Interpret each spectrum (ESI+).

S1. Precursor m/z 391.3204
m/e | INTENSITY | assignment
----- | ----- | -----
69.0702 | 6 | C5H9+
95.0858 | 7 | C7H11+
107.0854 | 7 | C8H11+
109.0645 | 5 | C7H9O+
123.0806 | 23 | C8H11O+
127.1487 | 5 | C9H19+
179.1430 | 89 | C12H19O+
308.3689 | 5 | 
359.2945 | 8 | C24H39O2+
391.3211 | 100 | precursor
Annotation: Best ion formula, uncertain: C25H43O3+. Estimated probability 0.70. Elutes at 515 s.

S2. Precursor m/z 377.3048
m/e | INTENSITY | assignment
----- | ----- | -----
69.0702 | 6 | C5H9+
81.0700 | 6 | C6H9+
95.0857 | 5 | C7H11+
119.0856 | 5 | C9H11+
123.0801 | 33 | C8H11O+
135.1167 | 5 | C10H15+
179.1427 | 35 | C12H19O+
321.2425 | 14 | C20H33O3+
359.2932 | 7 | C24H39O2+
377.3050 | 100 | precursor
Annotation: The ion is C24H41O3+. Estimated probability 0.99. Elutes at 533 s.

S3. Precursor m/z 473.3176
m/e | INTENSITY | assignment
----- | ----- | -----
57.0703 | 9 | C4H9+
64.9777 | 12 | 
200.9515 | 10 | 
249.0671 | 33 | C13H14O3P+
305.1297 | 56 | C17H22O3P+
361.1923 | 100 | C21H30O3P+
417.2543 | 28 | C25H38O3P+
473.3155 | 4 | precursor
Annotation: C29H46O3P+; most likely C29H45O3P as [M+H]+. No structure assigned. Class: Benzene and substituted derivatives. Estimated probability 0.91. Elutes at 544 s.
Structure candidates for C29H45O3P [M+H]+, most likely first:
CC(C)(C)c1ccc(OP(C)(=O)Oc2ccc(C(C)(C)C)cc2C(C)(C)C)c(C(C)(C)C)c1 0.25
bis(2,4-ditert-butylphenyl) methyl phosphite, COP(Oc1ccc(C(C)(C)C)cc1C(C)(C)C)Oc1ccc(C(C)(C)C)cc1C(C)(C)C 0.14
Cc1cc(C(C)(C)C)c(OP(O)Oc2ccc(C(C)(C)C)cc2C(C)(C)C)c(C(C)(C)C)c1 0.11
other 0.50

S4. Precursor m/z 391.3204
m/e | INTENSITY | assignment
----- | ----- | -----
95.0852 | 11 | C7H11+
109.1008 | 11 | C8H13+
123.0800 | 15 | C8H11O+
179.1431 | 78 | C12H19O+
257.2363 | 6 | 
372.0130 | 6 | 
391.3207 | 100 | precursor
Annotation: Best ion formula, uncertain: C25H43O3+. Estimated probability 0.70. Elutes at 560 s.

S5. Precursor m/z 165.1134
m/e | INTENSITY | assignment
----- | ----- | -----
59.0608 | 4 | C2H7N2+
66.0342 | 6 | C4H4N+
83.0605 | 26 | C4H7N2+
107.0604 | 100 | C6H7N2+
124.0869 | 44 | C6H10N3+
148.0868 | 99 | C8H10N3+
165.1135 | 57 | precursor
Annotation: The ion is C8H13N4+. Estimated probability 1.00. Elutes at 709 s.

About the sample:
Source given for the study: environmental samples
Mass spectrometer: Q Exactive
Method: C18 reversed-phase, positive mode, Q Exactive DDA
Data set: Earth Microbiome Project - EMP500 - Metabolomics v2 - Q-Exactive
